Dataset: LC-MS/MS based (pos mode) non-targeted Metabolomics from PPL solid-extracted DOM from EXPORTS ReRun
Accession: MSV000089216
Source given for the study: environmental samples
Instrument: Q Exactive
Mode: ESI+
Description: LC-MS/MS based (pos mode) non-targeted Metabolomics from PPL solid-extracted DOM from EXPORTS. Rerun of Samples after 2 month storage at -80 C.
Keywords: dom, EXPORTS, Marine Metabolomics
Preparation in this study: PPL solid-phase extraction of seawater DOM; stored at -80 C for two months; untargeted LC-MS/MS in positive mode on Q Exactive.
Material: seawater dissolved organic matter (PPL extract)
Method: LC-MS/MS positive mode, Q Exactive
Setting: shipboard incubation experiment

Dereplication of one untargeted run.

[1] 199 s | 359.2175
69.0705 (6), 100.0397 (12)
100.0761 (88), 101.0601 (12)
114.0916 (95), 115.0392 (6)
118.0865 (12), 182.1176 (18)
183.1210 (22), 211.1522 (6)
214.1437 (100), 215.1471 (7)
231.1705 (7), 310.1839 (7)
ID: Likely formula C17H30N2O6 ([M+H]+, ion C17H31N2O6+). Class: Carboxylic acids and derivatives. (p = 0.97).
Candidates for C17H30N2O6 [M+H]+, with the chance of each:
O=C(O)CCCCNC(=O)CCCCCNC(=O)CCCCC(=O)O (in silico) 0.17
something else 0.83

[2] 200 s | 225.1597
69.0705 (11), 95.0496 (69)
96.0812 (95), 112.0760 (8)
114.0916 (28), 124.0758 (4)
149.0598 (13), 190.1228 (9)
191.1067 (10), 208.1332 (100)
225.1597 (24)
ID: The ion is C12H21N2O2+. (p = 0.99)

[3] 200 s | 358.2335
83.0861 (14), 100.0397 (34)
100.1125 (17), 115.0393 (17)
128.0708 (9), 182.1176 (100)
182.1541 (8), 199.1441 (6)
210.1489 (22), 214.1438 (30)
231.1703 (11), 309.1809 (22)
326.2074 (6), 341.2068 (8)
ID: Likely formula C17H31N3O5 ([M+H]+, ion C17H32N3O5+). (p = 0.93)

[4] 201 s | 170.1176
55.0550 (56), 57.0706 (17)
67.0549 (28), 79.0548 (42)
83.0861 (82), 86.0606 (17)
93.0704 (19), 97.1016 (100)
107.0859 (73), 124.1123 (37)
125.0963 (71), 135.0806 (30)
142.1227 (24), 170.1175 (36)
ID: Assigned ions: 125.0963 C8H13O+, 107.0859 C8H11+, 97.1016 C7H13+, 83.0861 C6H11+. Level 3: related to the [M+H-H2O]+ ion of Azelaic acid, O=C(O)CCCCCCCC(=O)O, with +HN -O (-0.9840 Da). Ion formula C9H16NO2+. Treat the relationship as a lead only.

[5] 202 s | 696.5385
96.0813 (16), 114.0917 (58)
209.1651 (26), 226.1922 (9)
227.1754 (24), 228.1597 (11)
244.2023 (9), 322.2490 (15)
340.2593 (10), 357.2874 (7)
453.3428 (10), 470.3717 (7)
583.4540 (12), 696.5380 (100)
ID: Likely formula C36H69N7O6 ([M+H]+, ion C36H70N7O6+). (p = 0.93).
Candidates, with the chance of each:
NCCCCCC(=O)NCCCCCC(=O)NCCCCCC(=O)NCCCCCC(=O)NCCCCCC(=O)NCCCCCC(N)=O as [M+H]+ (in silico) 0.19
O=C1CCCCCNC(=O)CCCCCNC(=O)CCCCCNC(=O)CCCCCNC(=O)CCCCCNC(=O)CCCCCN1 as [M+NH4]+ 0.03
something else 0.78

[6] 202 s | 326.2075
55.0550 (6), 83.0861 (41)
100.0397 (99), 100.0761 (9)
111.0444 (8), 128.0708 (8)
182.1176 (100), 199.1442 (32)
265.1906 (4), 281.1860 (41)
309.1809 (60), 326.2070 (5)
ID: The ion is C16H28N3O4+. Class: Carboxylic acids and derivatives. (p = 0.98)

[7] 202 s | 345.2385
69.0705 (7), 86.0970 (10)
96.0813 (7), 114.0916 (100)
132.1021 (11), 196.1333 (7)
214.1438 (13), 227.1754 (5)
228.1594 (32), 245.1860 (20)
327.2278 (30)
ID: The ion is C17H33N2O5+. Class: Fatty Acyls. (p = 1.00)

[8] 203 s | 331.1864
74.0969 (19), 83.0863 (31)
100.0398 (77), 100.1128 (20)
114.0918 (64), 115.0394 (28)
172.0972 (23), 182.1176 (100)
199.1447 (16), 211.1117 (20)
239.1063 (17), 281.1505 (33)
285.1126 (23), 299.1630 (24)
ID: Fragment formulas: 281.1505 C14H21N2O4+, 182.1176 C10H16NO2+, 115.0394 C5H7O3+, 114.0918 C6H12NO+, 100.0398 C4H6NO2+, 83.0863 C6H11+. Likely formula C15H26N2O6 ([M+H]+, ion C15H27N2O6+). (p = 0.93)

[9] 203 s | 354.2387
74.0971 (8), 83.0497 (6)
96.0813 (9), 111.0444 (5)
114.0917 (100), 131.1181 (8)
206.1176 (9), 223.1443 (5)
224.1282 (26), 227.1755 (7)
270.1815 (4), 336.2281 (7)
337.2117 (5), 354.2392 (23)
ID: The ion is C18H32N3O4+. (p = 0.99)

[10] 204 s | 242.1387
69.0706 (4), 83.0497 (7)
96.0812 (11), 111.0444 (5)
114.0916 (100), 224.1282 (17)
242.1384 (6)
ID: Fragments: 224.1282 C12H18NO3+, 114.0916 C6H12NO+. The ion is C12H20NO4+. Class: Fatty Acyls. (p = 1.00)

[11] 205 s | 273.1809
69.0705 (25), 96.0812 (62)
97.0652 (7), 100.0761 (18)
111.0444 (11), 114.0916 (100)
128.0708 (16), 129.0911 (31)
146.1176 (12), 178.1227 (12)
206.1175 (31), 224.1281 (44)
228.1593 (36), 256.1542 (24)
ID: The ion is C13H25N2O4+. Class: Fatty Acyls. (p = 1.00)

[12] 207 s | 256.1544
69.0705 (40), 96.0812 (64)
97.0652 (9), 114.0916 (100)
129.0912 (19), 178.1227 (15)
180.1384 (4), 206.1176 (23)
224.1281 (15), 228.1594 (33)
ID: Fragments: 114.0916 C6H12NO+, 96.0812 C6H10N+, 69.0705 C5H9+. The ion is C13H22NO4+. Class: Fatty Acyls. (p = 1.00)

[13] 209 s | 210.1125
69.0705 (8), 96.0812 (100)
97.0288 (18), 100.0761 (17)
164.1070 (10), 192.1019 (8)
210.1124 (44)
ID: The ion is C11H16NO3+. (p = 0.99)

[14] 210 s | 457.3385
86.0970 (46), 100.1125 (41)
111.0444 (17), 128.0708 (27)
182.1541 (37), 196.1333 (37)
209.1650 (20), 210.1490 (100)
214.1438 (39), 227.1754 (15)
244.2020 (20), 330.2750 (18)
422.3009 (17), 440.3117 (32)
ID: Fragments: 210.1490 C12H20NO2+, 86.0970 C5H12N+. Likely formula C23H44N4O5 ([M+H]+, ion C23H45N4O5+). (p = 0.87)

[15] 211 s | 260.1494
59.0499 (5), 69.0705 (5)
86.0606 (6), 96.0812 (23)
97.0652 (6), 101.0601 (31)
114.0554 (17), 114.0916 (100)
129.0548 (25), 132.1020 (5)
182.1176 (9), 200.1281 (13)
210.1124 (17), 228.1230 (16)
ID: Likely formula C12H21NO5 ([M+H]+, ion C12H22NO5+). Class: Fatty Acyls. (p = 1.00).
Candidates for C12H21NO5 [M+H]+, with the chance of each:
6-(5-carboxypentylamino)-6-oxohexanoic acid, O=C(O)CCCCCNC(=O)CCCCC(=O)O 0.30
COC(=O)CCCC(=O)NCCCCCC(=O)O (in silico) 0.06
something else 0.64

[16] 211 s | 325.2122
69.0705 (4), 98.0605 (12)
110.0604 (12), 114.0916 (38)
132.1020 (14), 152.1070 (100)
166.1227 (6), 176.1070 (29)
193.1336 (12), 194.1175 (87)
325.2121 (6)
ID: The ion is C17H29N2O4+. (p = 0.99)

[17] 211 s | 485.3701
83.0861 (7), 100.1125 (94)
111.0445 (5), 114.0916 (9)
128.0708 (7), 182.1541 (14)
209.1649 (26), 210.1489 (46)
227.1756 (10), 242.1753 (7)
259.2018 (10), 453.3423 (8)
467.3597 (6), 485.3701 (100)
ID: Likely formula C25H48N4O5 ([M+H]+, ion C25H49N4O5+). (p = 1.00)

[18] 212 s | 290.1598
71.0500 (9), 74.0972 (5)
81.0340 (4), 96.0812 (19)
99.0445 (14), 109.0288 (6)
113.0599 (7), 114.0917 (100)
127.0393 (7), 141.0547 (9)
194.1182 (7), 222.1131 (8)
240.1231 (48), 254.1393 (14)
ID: Likely formula C13H23NO6 ([M+H]+, ion C13H24NO6+). (p = 0.92)

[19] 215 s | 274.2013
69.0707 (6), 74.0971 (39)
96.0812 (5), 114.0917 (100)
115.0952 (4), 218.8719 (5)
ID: Assigned ions: 114.0917 C6H12NO+, 96.0812 C6H10N+, 74.0971 C4H12N+, 69.0707 C5H9+. The ion is C14H28NO4+. (p = 1.00)

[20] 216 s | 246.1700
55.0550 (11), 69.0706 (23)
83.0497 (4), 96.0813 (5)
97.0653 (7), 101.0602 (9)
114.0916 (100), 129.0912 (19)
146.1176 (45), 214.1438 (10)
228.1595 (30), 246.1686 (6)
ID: The ion is C12H24NO4+. (p = 1.00)

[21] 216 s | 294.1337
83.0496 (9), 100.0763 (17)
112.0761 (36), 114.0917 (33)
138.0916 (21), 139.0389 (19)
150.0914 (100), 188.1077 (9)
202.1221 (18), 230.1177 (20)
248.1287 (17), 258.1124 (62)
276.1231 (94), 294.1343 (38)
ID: Assigned ions: 276.1231 C15H18NO4+, 150.0914 C9H12NO+. Likely formula C15H19NO5 ([M+H]+, ion C15H20NO5+). (p = 0.84)

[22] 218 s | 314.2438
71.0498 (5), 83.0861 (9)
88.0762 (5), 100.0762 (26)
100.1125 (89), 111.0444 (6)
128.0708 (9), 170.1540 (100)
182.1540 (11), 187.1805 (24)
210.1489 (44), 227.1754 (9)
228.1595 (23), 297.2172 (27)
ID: Assigned ions: 210.1489 C12H20NO2+, 170.1540 C10H20NO+, 100.1125 C6H14N+. The ion is C16H32N3O3+. Class: Fatty Acyls. (p = 0.98)

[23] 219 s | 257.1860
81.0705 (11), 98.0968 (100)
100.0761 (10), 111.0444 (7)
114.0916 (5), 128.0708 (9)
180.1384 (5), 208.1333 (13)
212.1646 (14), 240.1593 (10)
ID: Fragment formulas: 212.1646 C12H22NO2+, 98.0968 C6H12N+. Likely formula C13H24N2O3 ([M+H]+, ion C13H25N2O3+). (p = 0.89)

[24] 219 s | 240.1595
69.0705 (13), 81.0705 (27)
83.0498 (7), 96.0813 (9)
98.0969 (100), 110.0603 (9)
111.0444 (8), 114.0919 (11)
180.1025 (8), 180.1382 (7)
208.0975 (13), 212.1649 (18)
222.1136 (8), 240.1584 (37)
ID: The ion is C13H22NO3+. (p = 1.00)

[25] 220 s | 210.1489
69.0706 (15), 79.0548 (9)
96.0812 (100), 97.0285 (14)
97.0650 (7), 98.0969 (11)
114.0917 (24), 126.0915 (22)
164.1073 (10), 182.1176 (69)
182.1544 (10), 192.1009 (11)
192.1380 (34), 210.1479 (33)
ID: The ion is C12H20NO2+. (p = 1.00)

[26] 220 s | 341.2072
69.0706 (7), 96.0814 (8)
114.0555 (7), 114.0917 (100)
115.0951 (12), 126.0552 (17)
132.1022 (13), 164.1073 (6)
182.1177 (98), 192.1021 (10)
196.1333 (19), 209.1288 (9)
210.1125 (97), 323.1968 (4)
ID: Likely formula C17H28N2O5 ([M+H]+, ion C17H29N2O5+). (p = 0.90)

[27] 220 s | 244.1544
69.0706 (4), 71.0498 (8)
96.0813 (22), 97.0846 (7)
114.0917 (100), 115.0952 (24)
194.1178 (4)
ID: The ion is C12H22NO4+. Class: Fatty Acyls. (p = 1.00)

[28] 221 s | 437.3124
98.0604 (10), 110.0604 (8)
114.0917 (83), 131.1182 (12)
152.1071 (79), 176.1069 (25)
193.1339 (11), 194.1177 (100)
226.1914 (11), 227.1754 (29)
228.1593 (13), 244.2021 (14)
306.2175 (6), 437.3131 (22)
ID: Main product ions: 244.2021 C12H26N3O2+, 227.1754 C12H23N2O2+, 194.1177 C11H16NO2+, 176.1069 C11H14NO+, 152.1071 C9H14NO+, 114.0917 C6H12NO+. Tentative composition C23H41N4O4+. (p = 0.87)

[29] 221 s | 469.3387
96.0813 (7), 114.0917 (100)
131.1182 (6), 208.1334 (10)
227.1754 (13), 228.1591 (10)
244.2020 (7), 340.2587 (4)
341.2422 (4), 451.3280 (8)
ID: Likely formula C24H44N4O5 ([M+H]+, ion C24H45N4O5+). Class: Fatty Acyls. (p = 0.94).
Candidates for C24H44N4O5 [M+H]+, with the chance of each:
CC(=O)CCCC(=O)NCCCCCC(=O)NCCCCCC(=O)NCCCCCC(N)=O (in silico) 0.12
something else 0.88

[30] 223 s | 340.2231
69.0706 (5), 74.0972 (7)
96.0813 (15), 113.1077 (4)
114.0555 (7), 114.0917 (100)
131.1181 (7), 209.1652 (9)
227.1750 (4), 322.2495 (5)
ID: The ion is C17H30N3O4+. (p = 0.91)

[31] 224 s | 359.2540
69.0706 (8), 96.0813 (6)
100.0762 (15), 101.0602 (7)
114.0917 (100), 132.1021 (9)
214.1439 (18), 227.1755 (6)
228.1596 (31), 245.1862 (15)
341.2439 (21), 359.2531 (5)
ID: Likely formula C18H34N2O5 ([M+H]+, ion C18H35N2O5+). Class: Fatty Acyls. (p = 0.99).
Candidates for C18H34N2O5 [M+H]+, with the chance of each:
O=C(O)CCCCCNC(=O)CCCCCNC(=O)CCCCCO (in silico) 0.11
something else 0.89

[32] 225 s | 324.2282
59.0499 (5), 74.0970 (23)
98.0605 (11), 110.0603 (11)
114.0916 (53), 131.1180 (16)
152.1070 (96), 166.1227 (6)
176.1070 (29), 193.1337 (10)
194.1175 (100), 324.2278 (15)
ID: The ion is C17H30N3O3+. (p = 1.00)

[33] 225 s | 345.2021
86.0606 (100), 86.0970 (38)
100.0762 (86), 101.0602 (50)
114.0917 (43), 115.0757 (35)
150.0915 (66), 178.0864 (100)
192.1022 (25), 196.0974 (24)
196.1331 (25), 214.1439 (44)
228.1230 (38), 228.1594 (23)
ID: Likely formula C16H28N2O6 ([M+H]+, ion C16H29N2O6+). Class: Carboxylic acids and derivatives. (p = 0.91).
Candidates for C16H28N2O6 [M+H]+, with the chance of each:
O=C(O)CCCNC(=O)CCCCCCC(=O)NCCCC(=O)O 0.24
COC(=O)CCCNC(=O)CCCCC(=O)NCCCC(=O)OC (in silico) 0.05
CC(C)C(NC(=O)CCCCC(=O)NC(C(=O)O)C(C)C)C(=O)O 0.03
something else 0.68
